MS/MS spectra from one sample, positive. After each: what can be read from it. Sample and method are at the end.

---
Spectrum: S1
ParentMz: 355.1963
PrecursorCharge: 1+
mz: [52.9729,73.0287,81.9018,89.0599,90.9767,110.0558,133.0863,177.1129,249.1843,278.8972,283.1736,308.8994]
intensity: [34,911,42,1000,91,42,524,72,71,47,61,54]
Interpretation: C15H31O9+; most likely C15H30O9 as [M+H]+. No structure assigned. Likely class: Carboxylic acids and derivatives. Confidence 0.97. tR 0.1 min.
Annotated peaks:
  73.0287 C3H5O2+
  89.0599 C4H9O2+
  133.0863 C6H13O3+
  177.1129 C8H17O4+ (loss of C7H14O5)
Possible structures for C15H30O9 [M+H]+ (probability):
  O=COCCOCCOCCOCCOCCOCCOCCO (in silico) 0.22
  none of these 0.78

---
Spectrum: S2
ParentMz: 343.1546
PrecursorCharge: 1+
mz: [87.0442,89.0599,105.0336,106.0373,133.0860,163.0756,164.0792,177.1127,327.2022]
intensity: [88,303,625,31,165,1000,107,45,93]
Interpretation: Composition C20H23O5+; not identified further. Likely class: Benzene and substituted derivatives. Confidence 1.00. tR 0.2 min.
Annotated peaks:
  87.0442 C4H7O2+
  105.0336 C7H5O+
  163.0756 C10H11O2+ (loss of C10H12O3)

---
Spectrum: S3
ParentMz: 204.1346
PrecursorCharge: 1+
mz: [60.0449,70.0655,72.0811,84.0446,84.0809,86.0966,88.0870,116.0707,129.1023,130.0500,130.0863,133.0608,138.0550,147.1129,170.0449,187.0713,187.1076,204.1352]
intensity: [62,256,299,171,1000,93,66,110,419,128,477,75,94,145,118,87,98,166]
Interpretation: C8H18N3O3+; most likely C8H17N3O3 as [M+H]+. No structure assigned. Likely class: Carboxylic acids and derivatives. Confidence 0.88. tR 0.3 min.
Annotated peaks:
  60.0449 C2H6NO+ (loss of C6H12N2O2)
  70.0655 C4H8N+ (loss of C4H10N2O3)
  72.0811 C4H10N+ (loss of C4H8N2O3)
  84.0446 C4H6NO+ (loss of C4H12N2O2)
  84.0809 C5H10N+ (loss of C3H8N2O3)
  86.0966 C5H12N+ (loss of C3H6N2O3)
  88.0870 C3H10N3+ (loss of C5H8O3)
  116.0707 C5H10NO2+ (loss of C3H8N2O)
  130.0500 C5H8NO3+ (loss of C3H10N2)
  130.0863 C6H12NO2+ (loss of C2H6N2O)
  133.0608 C4H9N2O3+ (loss of C4H9N)
  147.1129 C6H15N2O2+ (loss of C2H3NO)
  187.1076 C8H15N2O3+ (loss of NH3)
  204.1352 precursor
Possible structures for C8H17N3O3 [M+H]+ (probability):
  GK dipeptide, NCCCCC(NC(=O)CN)C(=O)O 0.30
  lysylglycine, NCCCCC(N)C(=O)NCC(=O)O 0.05
  none of these 0.65

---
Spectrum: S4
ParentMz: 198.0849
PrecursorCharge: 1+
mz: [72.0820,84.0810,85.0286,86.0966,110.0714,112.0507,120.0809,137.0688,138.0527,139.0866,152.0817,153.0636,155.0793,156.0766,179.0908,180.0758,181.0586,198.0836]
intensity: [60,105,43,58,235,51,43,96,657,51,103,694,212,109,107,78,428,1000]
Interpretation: C6H13N3O3, [M+Na]+: Citrulline or an isomer (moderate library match). NC(=O)NCCCC(N)C(=O)O. (Carboxylic acids and derivatives). tR 0.3 min.
Annotated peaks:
  137.0688 C5H10N2NaO+ (loss of CH3NO2)
  138.0527 C5H9NNaO2+ (loss of CH4N2O)
  153.0636 C5H10N2NaO2+ (loss of CH3NO)
  155.0793 C5H12N2NaO2+ (loss of HNCO)
  181.0586 C6H10N2NaO3+ (loss of NH3)
  198.0836 precursor

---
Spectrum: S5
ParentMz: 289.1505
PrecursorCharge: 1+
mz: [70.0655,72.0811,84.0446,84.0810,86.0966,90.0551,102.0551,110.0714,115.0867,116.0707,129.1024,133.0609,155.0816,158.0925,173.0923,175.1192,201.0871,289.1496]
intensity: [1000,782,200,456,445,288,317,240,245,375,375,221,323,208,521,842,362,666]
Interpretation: C11H21N4O5+; most likely C11H20N4O5 as [M+H]+. No structure assigned. Confidence 0.83. tR 0.3 min.
Annotated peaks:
  70.0655 C4H8N+
  72.0811 C4H10N+
  84.0446 C4H6NO+
  84.0810 C5H10N+
  86.0966 C5H12N+
  90.0551 C3H8NO2+ (loss of C8H13N3O3)
  102.0551 C4H8NO2+ (loss of C7H13N3O3)
  110.0714 C5H8N3+ (loss of C6H13NO5)
  115.0867 C5H11N2O+ (loss of C6H10N2O4)
  116.0707 C5H10NO2+ (loss of C6H11N3O3)
  133.0609 C4H9N2O3+ (loss of C7H12N2O2)
  155.0816 C7H11N2O2+ (loss of C4H10N2O3)
  158.0925 C6H12N3O2+ (loss of C5H9NO3)
  173.0923 C7H13N2O3+ (loss of C4H8N2O2)
  175.1192 C6H15N4O2+ (loss of C5H6O3)
  201.0871 C8H13N2O4+ (loss of C3H8N2O)
  289.1496 precursor

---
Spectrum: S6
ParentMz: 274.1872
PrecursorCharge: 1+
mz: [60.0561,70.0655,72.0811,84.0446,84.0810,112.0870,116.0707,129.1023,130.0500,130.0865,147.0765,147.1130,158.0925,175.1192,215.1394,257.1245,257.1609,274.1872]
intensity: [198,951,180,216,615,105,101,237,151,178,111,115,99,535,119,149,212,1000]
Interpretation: C11H24N5O3+; most likely C11H23N5O3 as [M+H]+. No structure assigned. Likely class: Carboxylic acids and derivatives. Confidence 0.95. tR 0.3 min.
Annotated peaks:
  70.0655 C4H8N+
  72.0811 C4H10N+
  84.0446 C4H6NO+ (loss of C7H18N4O2)
  84.0810 C5H10N+ (loss of C6H14N4O3)
  112.0870 C5H10N3+ (loss of C6H14N2O3)
  116.0707 C5H10NO2+ (loss of C6H14N4O)
  130.0500 C5H8NO3+ (loss of C6H16N4)
  130.0865 C6H12NO2+ (loss of C5H12N4O)
  147.0765 C5H11N2O3+ (loss of C6H13N3)
  147.1130 C6H15N2O2+ (loss of C5H9N3O)
  158.0925 C6H12N3O2+ (loss of C5H12N2O)
  175.1192 C6H15N4O2+ (loss of C5H9NO)
  215.1394 C10H19N2O3+ (loss of CH5N3)
  257.1609 C11H21N4O3+ (loss of NH3)
  274.1872 precursor
Possible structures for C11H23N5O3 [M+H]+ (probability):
  Arg-Val, CC(C)C(NC(=O)C(N)CCCNC(=N)N)C(=O)O 0.06
  Valylarginine, CC(C)C(N)C(=O)NC(CCCNC(=N)N)C(=O)O 0.04
  none of these 0.90

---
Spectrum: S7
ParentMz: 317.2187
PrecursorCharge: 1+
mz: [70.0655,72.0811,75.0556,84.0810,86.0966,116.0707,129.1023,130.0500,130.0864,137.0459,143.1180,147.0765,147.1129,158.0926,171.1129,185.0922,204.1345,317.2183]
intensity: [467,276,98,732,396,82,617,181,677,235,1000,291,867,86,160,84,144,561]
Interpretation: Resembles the [M+H]+ spectrum of leucylvalyllysine (CC(C)CC(N)C(=O)NC(C(=O)NC(CCCCN)C(=O)O)C(C)C, m/z 359.2653); the precursor differs by -C3H6. Formula C14H28N4O4, [M+H]+. Treat the relationship as a lead only. tR 0.3 min.
Annotated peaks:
  70.0655 C4H8N+
  72.0811 C4H10N+
  84.0810 C5H10N+
  86.0966 C5H12N+
  116.0707 C5H10NO2+
  130.0500 C5H8NO3+ (loss of C9H21N3O)
  130.0864 C6H12NO2+ (loss of C8H17N3O2)
  143.1180 C7H15N2O+ (loss of C7H14N2O3)
  147.0765 C5H11N2O3+ (loss of C9H18N2O)
  147.1129 C6H15N2O2+ (loss of C8H14N2O2)
  158.0926 C6H12N3O2+ (loss of C8H17NO2)
  171.1129 C8H15N2O2+ (loss of C6H14N2O2)
  185.0922 C8H13N2O3+ (loss of C6H16N2O)
  204.1345 C8H18N3O3+ (loss of C6H11NO)
  317.2183 precursor

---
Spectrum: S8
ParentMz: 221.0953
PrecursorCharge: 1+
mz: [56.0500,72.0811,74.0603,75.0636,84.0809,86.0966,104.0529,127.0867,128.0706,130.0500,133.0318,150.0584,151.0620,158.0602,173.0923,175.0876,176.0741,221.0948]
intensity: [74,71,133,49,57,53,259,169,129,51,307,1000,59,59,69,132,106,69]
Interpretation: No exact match. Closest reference: Glycyl-dl-methionine, CSCCC(NC(=O)CN)C(=O)O ([M+H]+ 207.0798), shifted by +14.0157 (+CH2). That gives C8H16N2O3S ([M+H]+). The formula is firmer than the structure. tR 0.4 min.
Annotated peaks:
  56.0500 C3H6N+ (loss of C5H11NO3S)
  72.0811 C4H10N+ (loss of C4H7NO3S)
  74.0603 C3H8NO+ (loss of C5H9NO2S)
  84.0809 C5H10N+ (loss of C3H7NO3S)
  86.0966 C5H12N+ (loss of C3H5NO3S)
  104.0529 C4H10NS+ (loss of C4H7NO3)
  127.0867 C6H11N2O+ (loss of C2H6O2S)
  128.0706 C6H10NO2+ (loss of C2H7NOS)
  130.0500 C5H8NO3+ (loss of C3H9NS)
  133.0318 C5H9O2S+ (loss of C3H8N2O)
  150.0584 C5H12NO2S+ (loss of C3H5NO)
  173.0923 C7H13N2O3+ (loss of CH4S)
  221.0948 precursor

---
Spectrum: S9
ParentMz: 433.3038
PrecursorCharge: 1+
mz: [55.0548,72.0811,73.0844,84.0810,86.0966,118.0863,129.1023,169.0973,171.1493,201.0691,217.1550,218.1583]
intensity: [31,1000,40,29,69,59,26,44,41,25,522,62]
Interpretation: C10H20N2O3, seen as [2M+H]+. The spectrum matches Valylvaline, C(=O)(NC(C(=O)O)C(C)C)C(N)C(C)C (MSI level 2). Compound class: Organic acids and derivatives > Carboxylic acids and derivatives. tR 0.5 min.
Annotated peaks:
  55.0548 C4H7+
  72.0811 C4H10N+ valine immonium
  84.0810 C5H10N+
  86.0966 C5H12N+
  118.0863 C5H12NO2+
  169.0973 C8H13N2O2+
  171.1493 C9H19N2O+
  201.0691 C16H9+
  217.1550 C10H21N2O3+

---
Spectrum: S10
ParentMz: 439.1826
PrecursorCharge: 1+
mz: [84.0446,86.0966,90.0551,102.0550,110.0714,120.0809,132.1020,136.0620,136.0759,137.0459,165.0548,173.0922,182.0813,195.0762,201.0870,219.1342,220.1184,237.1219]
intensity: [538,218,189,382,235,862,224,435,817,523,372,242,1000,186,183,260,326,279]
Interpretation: C19H27N4O8+; most likely C19H26N4O8 as [M+H]+. No structure assigned. Confidence 0.99. tR 0.6 min.
Annotated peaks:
  84.0446 C4H6NO+
  86.0966 C5H12N+
  90.0551 C3H8NO2+
  102.0550 C4H8NO2+
  110.0714 C5H8N3+
  132.1020 C6H14NO2+
  136.0759 C8H10NO+
  137.0459 C5H5N4O+
  165.0548 C9H9O3+
  173.0922 C7H13N2O3+
  182.0813 C9H12NO3+
  195.0762 C9H11N2O3+
  201.0870 C8H13N2O4+
  219.1342 C9H19N2O4+
  220.1184 C9H18NO5+

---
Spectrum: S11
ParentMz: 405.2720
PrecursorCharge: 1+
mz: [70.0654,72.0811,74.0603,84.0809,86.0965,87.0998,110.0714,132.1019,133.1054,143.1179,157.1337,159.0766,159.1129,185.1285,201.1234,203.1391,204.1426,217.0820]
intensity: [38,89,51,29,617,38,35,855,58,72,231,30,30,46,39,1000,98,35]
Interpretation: Composition C18H37N4O6+; not identified further. Confidence 0.93. tR 0.6 min.
Annotated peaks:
  72.0811 C4H10N+
  74.0603 C3H8NO+
  86.0965 C5H12N+
  132.1019 C6H14NO2+
  143.1179 C7H15N2O+
  157.1337 C8H17N2O+
  185.1285 C9H17N2O2+
  203.1391 C9H19N2O3+

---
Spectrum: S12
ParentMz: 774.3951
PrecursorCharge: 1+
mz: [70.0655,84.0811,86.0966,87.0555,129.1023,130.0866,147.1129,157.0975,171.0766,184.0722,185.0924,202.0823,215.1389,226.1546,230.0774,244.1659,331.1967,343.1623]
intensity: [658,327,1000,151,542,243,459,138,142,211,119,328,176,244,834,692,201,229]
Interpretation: C32H56N9O13+; most likely C32H55N9O13 as [M+H]+. No structure assigned. Confidence 0.90. tR 0.7 min.
Annotated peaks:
  70.0655 C4H8N+
  84.0811 C5H10N+
  86.0966 C5H12N+
  87.0555 C3H7N2O+
  130.0866 C6H12NO2+
  147.1129 C6H15N2O2+
  157.0975 C7H13N2O2+
  171.0766 C7H11N2O3+
  184.0722 C7H10N3O3+
  185.0924 C8H13N2O3+
  202.0823 C7H12N3O4+
  215.1389 C10H19N2O3+
  226.1546 C11H20N3O2+
  230.0774 C8H12N3O5+
  244.1659 C11H22N3O3+

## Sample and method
Organism: Mus musculus
Mass spectrometer: Q Exactive
Strain: C57BL/6N
Method: C18 UHPLC, Q Exactive, positive mode
Material: feces
Data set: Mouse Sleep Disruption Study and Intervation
